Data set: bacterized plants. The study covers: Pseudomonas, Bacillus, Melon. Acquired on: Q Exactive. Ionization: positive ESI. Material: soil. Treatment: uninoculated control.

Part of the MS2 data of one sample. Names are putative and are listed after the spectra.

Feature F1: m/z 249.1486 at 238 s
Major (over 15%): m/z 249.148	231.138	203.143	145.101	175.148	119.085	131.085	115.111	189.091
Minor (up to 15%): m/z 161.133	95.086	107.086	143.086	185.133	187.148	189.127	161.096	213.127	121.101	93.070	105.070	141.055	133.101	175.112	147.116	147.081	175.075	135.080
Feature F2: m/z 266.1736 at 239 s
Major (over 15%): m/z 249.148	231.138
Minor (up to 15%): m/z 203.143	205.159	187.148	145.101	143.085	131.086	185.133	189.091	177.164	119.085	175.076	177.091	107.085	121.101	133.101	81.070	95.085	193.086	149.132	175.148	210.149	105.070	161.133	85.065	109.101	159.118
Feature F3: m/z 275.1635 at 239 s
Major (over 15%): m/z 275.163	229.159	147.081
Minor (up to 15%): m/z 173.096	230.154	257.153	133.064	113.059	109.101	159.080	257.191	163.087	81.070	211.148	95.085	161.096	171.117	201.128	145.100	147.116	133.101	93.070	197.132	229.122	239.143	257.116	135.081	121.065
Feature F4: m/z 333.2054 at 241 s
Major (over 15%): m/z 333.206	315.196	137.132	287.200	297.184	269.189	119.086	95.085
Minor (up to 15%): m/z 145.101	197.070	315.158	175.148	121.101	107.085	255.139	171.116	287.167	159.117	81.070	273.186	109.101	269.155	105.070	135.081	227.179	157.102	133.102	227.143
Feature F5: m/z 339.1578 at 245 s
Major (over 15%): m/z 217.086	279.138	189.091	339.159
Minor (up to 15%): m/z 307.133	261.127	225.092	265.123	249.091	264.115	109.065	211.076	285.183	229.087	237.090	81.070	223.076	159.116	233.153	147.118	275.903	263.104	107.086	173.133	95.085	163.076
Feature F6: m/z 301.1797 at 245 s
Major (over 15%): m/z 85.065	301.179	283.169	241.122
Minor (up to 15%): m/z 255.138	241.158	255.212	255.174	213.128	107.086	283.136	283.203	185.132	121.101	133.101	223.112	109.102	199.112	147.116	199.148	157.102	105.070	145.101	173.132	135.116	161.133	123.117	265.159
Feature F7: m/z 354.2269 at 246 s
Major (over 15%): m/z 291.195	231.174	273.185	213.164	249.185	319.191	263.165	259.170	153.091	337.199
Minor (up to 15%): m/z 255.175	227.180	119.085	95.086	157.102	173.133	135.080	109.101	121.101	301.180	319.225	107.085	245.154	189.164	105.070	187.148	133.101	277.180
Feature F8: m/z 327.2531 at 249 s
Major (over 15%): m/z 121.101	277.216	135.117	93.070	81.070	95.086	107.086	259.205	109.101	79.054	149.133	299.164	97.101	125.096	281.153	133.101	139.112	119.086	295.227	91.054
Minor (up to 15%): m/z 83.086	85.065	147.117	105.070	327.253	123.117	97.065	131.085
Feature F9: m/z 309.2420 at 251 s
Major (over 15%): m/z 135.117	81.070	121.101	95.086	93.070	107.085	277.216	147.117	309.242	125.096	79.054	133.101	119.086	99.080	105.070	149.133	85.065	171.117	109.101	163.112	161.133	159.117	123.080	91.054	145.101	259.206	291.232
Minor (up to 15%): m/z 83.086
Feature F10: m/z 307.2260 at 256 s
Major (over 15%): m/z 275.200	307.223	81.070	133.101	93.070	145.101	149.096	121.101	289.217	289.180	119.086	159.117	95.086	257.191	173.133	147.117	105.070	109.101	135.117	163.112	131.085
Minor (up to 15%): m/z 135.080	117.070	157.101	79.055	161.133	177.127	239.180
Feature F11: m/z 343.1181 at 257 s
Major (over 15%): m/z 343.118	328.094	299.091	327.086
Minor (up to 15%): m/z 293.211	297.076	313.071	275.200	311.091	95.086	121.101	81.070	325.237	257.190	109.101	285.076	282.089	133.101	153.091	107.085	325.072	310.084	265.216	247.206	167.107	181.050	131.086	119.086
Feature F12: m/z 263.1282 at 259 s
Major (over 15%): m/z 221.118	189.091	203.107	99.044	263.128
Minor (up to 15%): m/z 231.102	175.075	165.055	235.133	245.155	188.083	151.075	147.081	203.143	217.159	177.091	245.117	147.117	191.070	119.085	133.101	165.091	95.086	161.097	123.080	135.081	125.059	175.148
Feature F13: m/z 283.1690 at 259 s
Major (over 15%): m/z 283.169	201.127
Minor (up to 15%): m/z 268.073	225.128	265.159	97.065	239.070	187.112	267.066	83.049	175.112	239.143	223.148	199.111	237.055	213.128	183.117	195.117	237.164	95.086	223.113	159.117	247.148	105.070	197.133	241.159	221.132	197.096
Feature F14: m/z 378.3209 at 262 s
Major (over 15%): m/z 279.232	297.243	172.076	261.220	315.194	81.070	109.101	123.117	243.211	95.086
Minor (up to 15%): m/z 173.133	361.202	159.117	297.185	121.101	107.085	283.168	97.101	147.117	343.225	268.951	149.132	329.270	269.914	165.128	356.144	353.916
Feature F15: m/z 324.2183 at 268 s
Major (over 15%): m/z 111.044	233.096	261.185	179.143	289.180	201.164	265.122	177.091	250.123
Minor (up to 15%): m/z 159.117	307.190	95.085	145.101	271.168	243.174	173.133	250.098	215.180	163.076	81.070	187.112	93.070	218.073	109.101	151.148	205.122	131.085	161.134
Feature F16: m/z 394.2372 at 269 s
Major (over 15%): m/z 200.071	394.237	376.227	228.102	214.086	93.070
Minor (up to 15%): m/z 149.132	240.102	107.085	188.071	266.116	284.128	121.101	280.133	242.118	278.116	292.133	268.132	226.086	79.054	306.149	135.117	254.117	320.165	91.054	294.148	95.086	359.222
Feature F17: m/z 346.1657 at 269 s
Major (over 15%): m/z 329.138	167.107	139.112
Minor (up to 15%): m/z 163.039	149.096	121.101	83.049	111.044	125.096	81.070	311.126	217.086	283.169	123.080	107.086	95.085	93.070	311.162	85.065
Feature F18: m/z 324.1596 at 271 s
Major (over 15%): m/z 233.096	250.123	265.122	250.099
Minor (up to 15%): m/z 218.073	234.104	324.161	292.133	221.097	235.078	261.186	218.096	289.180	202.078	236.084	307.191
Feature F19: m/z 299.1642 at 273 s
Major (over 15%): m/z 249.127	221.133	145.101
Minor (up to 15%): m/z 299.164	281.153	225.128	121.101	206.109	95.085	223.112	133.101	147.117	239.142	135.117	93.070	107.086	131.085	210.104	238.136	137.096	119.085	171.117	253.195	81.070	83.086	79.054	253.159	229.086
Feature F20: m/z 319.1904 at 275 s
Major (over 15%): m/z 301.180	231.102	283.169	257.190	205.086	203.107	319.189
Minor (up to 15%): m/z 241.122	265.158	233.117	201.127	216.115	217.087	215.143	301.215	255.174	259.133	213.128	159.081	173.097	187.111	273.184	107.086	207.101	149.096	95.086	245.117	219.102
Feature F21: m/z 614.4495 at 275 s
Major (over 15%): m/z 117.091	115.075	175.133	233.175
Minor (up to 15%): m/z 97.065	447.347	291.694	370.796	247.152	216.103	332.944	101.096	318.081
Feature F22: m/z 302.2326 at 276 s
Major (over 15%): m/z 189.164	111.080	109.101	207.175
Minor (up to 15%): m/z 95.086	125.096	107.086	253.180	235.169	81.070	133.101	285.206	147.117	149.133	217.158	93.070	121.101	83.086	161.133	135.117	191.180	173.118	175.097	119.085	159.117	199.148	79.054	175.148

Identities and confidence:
F1 (249.1486): Composition C15H21O3+; not identified further. Possibly an in-source product of F2.
Assigned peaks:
249.148 = C15H21O3+ precursor
231.138 = C15H19O2+
213.127 = C15H17O+
203.143 = C14H19O+
189.127 = C13H17O+
189.091 = C12H13O2+
187.148 = C14H19+
185.133 = C14H17+
175.148 = C13H19+
175.112 = C12H15O+
175.075 = C11H11O2+
161.133 = C12H17+
161.096 = C11H13O+
147.116 = C11H15+
147.081 = C10H11O+
145.101 = C11H13+
143.086 = C11H11+
141.055 = C7H9O3+
135.080 = C9H11O+
133.101 = C10H13+
131.085 = C10H11+
121.101 = C9H13+
119.085 = C9H11+
115.111 = C7H15O+
107.086 = C8H11+
105.070 = C8H9+
95.086 = C7H11+
93.070 = C7H9+
F2 (266.1736): Ion C15H24NO3+, likely [M+NH4]+ of C15H20O3; structure open. Class: Prenol lipids. Estimated probability 0.96.
Assigned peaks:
249.148 = C15H21O3+
231.138 = C15H19O2+
205.159 = C14H21O+
203.143 = C14H19O+
189.091 = C12H13O2+
187.148 = C14H19+
185.133 = C14H17+
177.164 = C13H21+
177.091 = C11H13O2+
145.101 = C11H13+
143.085 = C11H11+
131.086 = C10H11+
119.085 = C9H11+
F3 (275.1635): Composition C17H23O3+; not identified further. Estimated probability 1.00.
Assigned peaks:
275.163 = C17H23O3+ precursor
257.153 = C17H21O2+
239.143 = C17H19O+
229.159 = C16H21O+
229.122 = C15H17O2+
211.148 = C16H19+
201.128 = C14H17O+
197.132 = C15H17+
173.096 = C12H13O+
171.117 = C13H15+
161.096 = C11H13O+
159.080 = C11H11O+
147.116 = C11H15+
147.081 = C10H11O+
145.100 = C11H13+
135.081 = C9H11O+
133.101 = C10H13+
133.064 = C9H9O+
121.065 = C8H9O+
113.059 = C6H9O2+
109.101 = C8H13+
95.085 = C7H11+
93.070 = C7H9+
81.070 = C6H9+
F4 (333.2054): Composition C20H29O4+; not identified further. Estimated probability 0.99.
Assigned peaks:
333.206 = C20H29O4+ precursor
315.196 = C20H27O3+
297.184 = C20H25O2+
287.200 = C19H27O2+
273.186 = C18H25O2+
269.189 = C19H25O+
269.155 = C18H21O2+
255.139 = C17H19O2+
227.179 = C17H23+
227.143 = C16H19O+
175.148 = C13H19+
171.116 = C13H15+
159.117 = C12H15+
157.102 = C12H13+
145.101 = C11H13+
137.132 = C10H17+
135.081 = C9H11O+
133.102 = C10H13+
121.101 = C9H13+
119.086 = C9H11+
109.101 = C8H13+
107.085 = C8H11+
105.070 = C8H9+
95.085 = C7H11+
81.070 = C6H9+
F5 (339.1578): Composition C21H23O4+; not identified further.
Assigned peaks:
339.159 = C21H23O4+ precursor
307.133 = C20H19O3+
279.138 = C19H19O2+
261.127 = C19H17O+
225.092 = C15H13O2+
217.086 = C13H13O3+
189.091 = C12H13O2+
F6 (301.1797): Composition C19H25O3+; not identified further.
Assigned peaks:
301.179 = C19H25O3+ precursor
283.169 = C19H23O2+
255.174 = C18H23O+
255.138 = C17H19O2+
241.158 = C17H21O+
241.122 = C16H17O2+
223.112 = C16H15O+
213.128 = C15H17O+
199.148 = C15H19+
199.112 = C14H15O+
185.132 = C14H17+
157.102 = C12H13+
147.116 = C11H15+
133.101 = C10H13+
121.101 = C9H13+
109.102 = C8H13+
107.086 = C8H11+
105.070 = C8H9+
85.065 = C5H9O+
F7 (354.2269): Ion C19H32NO5+, likely [M+NH4]+ of C19H28O5; structure open. Estimated probability 0.91.
Assigned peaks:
337.199 = C19H29O5+
319.191 = C19H27O4+
301.180 = C19H25O3+
291.195 = C18H27O3+
273.185 = C18H25O2+
263.165 = C16H23O3+
259.170 = C17H23O2+
255.175 = C18H23O+
249.185 = C16H25O2+
231.174 = C16H23O+
227.180 = C17H23+
213.164 = C16H21+
173.133 = C13H17+
157.102 = C12H13+
153.091 = C9H13O2+
135.080 = C9H11O+
121.101 = C9H13+
119.085 = C9H11+
109.101 = C8H13+
107.085 = C8H11+
95.086 = C7H11+
F8 (327.2531): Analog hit: FA 18:1;O2 | [M+H]+ | delta +12.0000 | +C. So [M+H]+ of C19H34O4. The scaffold is a hypothesis.
Assigned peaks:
327.253 = C19H35O4+ precursor
149.133 = C11H17+
147.117 = C11H15+
139.112 = C9H15O+
135.117 = C10H15+
133.101 = C10H13+
131.085 = C10H11+
125.096 = C8H13O+
123.117 = C9H15+
121.101 = C9H13+
119.086 = C9H11+
109.101 = C8H13+
107.086 = C8H11+
105.070 = C8H9+
97.101 = C7H13+
97.065 = C6H9O+
95.086 = C7H11+
93.070 = C7H9+
91.054 = C7H7+
85.065 = C5H9O+
83.086 = C6H11+
81.070 = C6H9+
79.054 = C6H7+
F9 (309.2420): Composition C19H33O3+; not identified further.
Assigned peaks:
309.242 = C19H33O3+ precursor
291.232 = C19H31O2+
277.216 = C18H29O2+
259.206 = C18H27O+
163.112 = C11H15O+
161.133 = C12H17+
159.117 = C12H15+
149.133 = C11H17+
147.117 = C11H15+
145.101 = C11H13+
135.117 = C10H15+
133.101 = C10H13+
125.096 = C8H13O+
123.080 = C8H11O+
121.101 = C9H13+
119.086 = C9H11+
109.101 = C8H13+
107.085 = C8H11+
105.070 = C8H9+
99.080 = C6H11O+
95.086 = C7H11+
93.070 = C7H9+
91.054 = C7H7+
85.065 = C5H9O+
83.086 = C6H11+
81.070 = C6H9+
79.054 = C6H7+
F10 (307.2260): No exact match. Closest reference: 8-[3-oxo-2-[(E)-pent-2-enyl]cyclopenten-1-yl]octanoic acid, CCC=CCC1=C(CCCCCCCC(=O)O)CCC1=O ([M+H]+ 293.2111), shifted by +14.0157 (+CH2). Ion C19H31O3+, neutral C19H30O3. The link is tentative.
Assigned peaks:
307.223 = C19H31O3+ precursor
289.217 = C19H29O2+
275.200 = C18H27O2+
257.191 = C18H25O+
177.127 = C12H17O+
173.133 = C13H17+
163.112 = C11H15O+
161.133 = C12H17+
159.117 = C12H15+
157.101 = C12H13+
149.096 = C10H13O+
147.117 = C11H15+
145.101 = C11H13+
135.117 = C10H15+
135.080 = C9H11O+
133.101 = C10H13+
131.085 = C10H11+
121.101 = C9H13+
119.086 = C9H11+
117.070 = C9H9+
109.101 = C8H13+
105.070 = C8H9+
95.086 = C7H11+
93.070 = C7H9+
81.070 = C6H9+
79.055 = C6H7+
F11 (343.1181): Ion C19H19O6+, likely [M+H]+ of C19H18O6; structure open. Class: Flavonoids. Estimated probability 0.97.
Assigned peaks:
343.118 = C19H19O6+ precursor
328.094 = C18H16O6+•
327.086 = C18H15O6+
313.071 = C17H13O6+
311.091 = C18H15O5+
299.091 = C17H15O5+
297.076 = C17H13O5+
285.076 = C16H13O5+
181.050 = C9H9O4+
153.091 = C9H13O2+
133.101 = C10H13+
121.101 = C9H13+
109.101 = C8H13+
107.085 = C8H11+
95.086 = C7H11+
81.070 = C6H9+
F12 (263.1282): Composition C15H19O4+; not identified further.
Assigned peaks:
263.128 = C15H19O4+ precursor
235.133 = C14H19O3+
231.102 = C14H15O3+
221.118 = C13H17O3+
203.107 = C13H15O2+
189.091 = C12H13O2+
175.075 = C11H11O2+
165.055 = C9H9O3+
151.075 = C9H11O2+
147.081 = C10H11O+
99.044 = C5H7O2+
F13 (283.1690): Composition C19H23O2+; not identified further.
Assigned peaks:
283.169 = C19H23O2+ precursor
265.159 = C19H21O+
247.148 = C19H19+
241.159 = C17H21O+
239.143 = C17H19O+
237.164 = C18H21+
225.128 = C16H17O+
223.148 = C17H19+
221.132 = C17H17+
213.128 = C15H17O+
201.127 = C14H17O+
199.111 = C14H15O+
197.133 = C15H17+
197.096 = C14H13O+
195.117 = C15H15+
187.112 = C13H15O+
183.117 = C14H15+
175.112 = C12H15O+
159.117 = C12H15+
105.070 = C8H9+
97.065 = C6H9O+
95.086 = C7H11+
83.049 = C5H7O+
F14 (378.3209): Ion C20H44NO5+, likely [M+NH4]+ of C20H40O5; structure open. Estimated probability 0.96.
Assigned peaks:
329.270 = C19H37O4+
297.243 = C18H33O3+
279.232 = C18H31O2+
261.220 = C18H29O+
173.133 = C13H17+
159.117 = C12H15+
149.132 = C11H17+
147.117 = C11H15+
123.117 = C9H15+
121.101 = C9H13+
109.101 = C8H13+
107.085 = C8H11+
97.101 = C7H13+
95.086 = C7H11+
81.070 = C6H9+
F15 (324.2183): Ion C18H30NO4+, likely [M+NH4]+ of C18H26O4; structure open.
Assigned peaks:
307.190 = C18H27O4+
289.180 = C18H25O3+
271.168 = C18H23O2+
261.185 = C17H25O2+
243.174 = C17H23O+
215.180 = C16H23+
205.122 = C13H17O2+
201.164 = C15H21+
179.143 = C12H19O+
177.091 = C11H13O2+
173.133 = C13H17+
163.076 = C10H11O2+
159.117 = C12H15+
151.148 = C11H19+
145.101 = C11H13+
111.044 = C6H7O2+
109.101 = C8H13+
95.085 = C7H11+
93.070 = C7H9+
81.070 = C6H9+
F16 (394.2372): Composition C25H32NO3+; not identified further.
Assigned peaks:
394.237 = C25H32NO3+ precursor
376.227 = C25H30NO2+
292.133 = C19H18NO2+
284.128 = C17H18NO3+
280.133 = C18H18NO2+
266.116 = C17H16NO2+
242.118 = C15H16NO2+
240.102 = C15H14NO2+
228.102 = C14H14NO2+
214.086 = C13H12NO2+
200.071 = C12H10NO2+
188.071 = C11H10NO2+
149.132 = C11H17+
121.101 = C9H13+
107.085 = C8H11+
93.070 = C7H9+
F17 (346.1657): Ion C19H24NO5+, likely [M+NH4]+ of C19H20O5; structure open.
Ranked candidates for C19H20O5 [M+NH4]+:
7-[3-(5,5-dimethyl-4-oxofuran-2-yl)butoxy]chromen-2-one, CC(CCOc1ccc2ccc(=O)oc2c1)C1=CC(=O)C(C)(C)O1: 0.26
not listed: 0.74
Assigned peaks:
329.138 = C19H21O5+
167.107 = C10H15O2+
163.039 = C9H7O3+
149.096 = C10H13O+
139.112 = C9H15O+
121.101 = C9H13+
83.049 = C5H7O+
F18 (324.1596): Ion C20H22NO3+, likely [M+H]+ of C20H21NO3; structure open. Estimated probability 0.96.
Ranked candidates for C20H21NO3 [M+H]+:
N-Acetylnornuciferine, COc1cc2c3c(c1OC)-c1ccccc1CC3N(C(C)=O)CC2: 0.36
N-[2-(3,4-dimethoxyphenanthren-1-yl)ethyl]acetamide, COc1cc(CCNC(C)=O)c2ccc3ccccc3c2c1OC: 0.04
not listed: 0.60
Assigned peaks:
324.161 = C20H22NO3+ precursor
265.122 = C18H17O2+
250.123 = C17H16NO+
250.099 = C17H14O2+•
233.096 = C17H13O+
218.073 = C16H10O+•
F19 (299.1642): Composition C19H23O3+; not identified further.
Assigned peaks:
299.164 = C19H23O3+ precursor
281.153 = C19H21O2+
249.127 = C18H17O+
225.128 = C16H17O+
221.133 = C17H17+
145.101 = C11H13+
121.101 = C9H13+
F20 (319.1904): Ion C19H27O4+, likely [M+H]+ of C19H26O4; structure open. Estimated probability 0.95.
Assigned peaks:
319.189 = C19H27O4+ precursor
301.180 = C19H25O3+
283.169 = C19H23O2+
265.158 = C19H21O+
259.133 = C16H19O3+
257.190 = C18H25O+
255.174 = C18H23O+
241.122 = C16H17O2+
233.117 = C14H17O3+
231.102 = C14H15O3+
217.087 = C13H13O3+
215.143 = C15H19O+
213.128 = C15H17O+
205.086 = C12H13O3+
203.107 = C13H15O2+
201.127 = C14H17O+
173.097 = C12H13O+
159.081 = C11H11O+
F21 (614.4495): Ion C30H64NO11+, likely [M+NH4]+ of C30H60O11; structure open. Estimated probability 0.94.
Ranked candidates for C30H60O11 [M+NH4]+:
CC(O)COC(C)COC(C)COC(C)COC(C)COC(C)COC(C)COC(C)COC(C)COCC1CO1 (in silico): 0.14
CC(CO)OCC(C)OCC(C)OCC(C)OCC(C)OCC(C)OCC(C)OCC(C)OCC(C)OCC1CO1 (in silico): 0.03
not listed: 0.83
Assigned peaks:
233.175 = C12H25O4+
175.133 = C9H19O3+
117.091 = C6H13O2+
115.075 = C6H11O2+
97.065 = C6H9O+
F22 (302.2326): Composition C16H32NO4+; not identified further. Estimated probability 1.00.
Assigned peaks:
285.206 = C16H29O4+
253.180 = C15H25O3+
235.169 = C15H23O2+
207.175 = C14H23O+
189.164 = C14H21+
149.133 = C11H17+
147.117 = C11H15+
133.101 = C10H13+
125.096 = C8H13O+
111.080 = C7H11O+
109.101 = C8H13+
107.086 = C8H11+
95.086 = C7H11+
81.070 = C6H9+
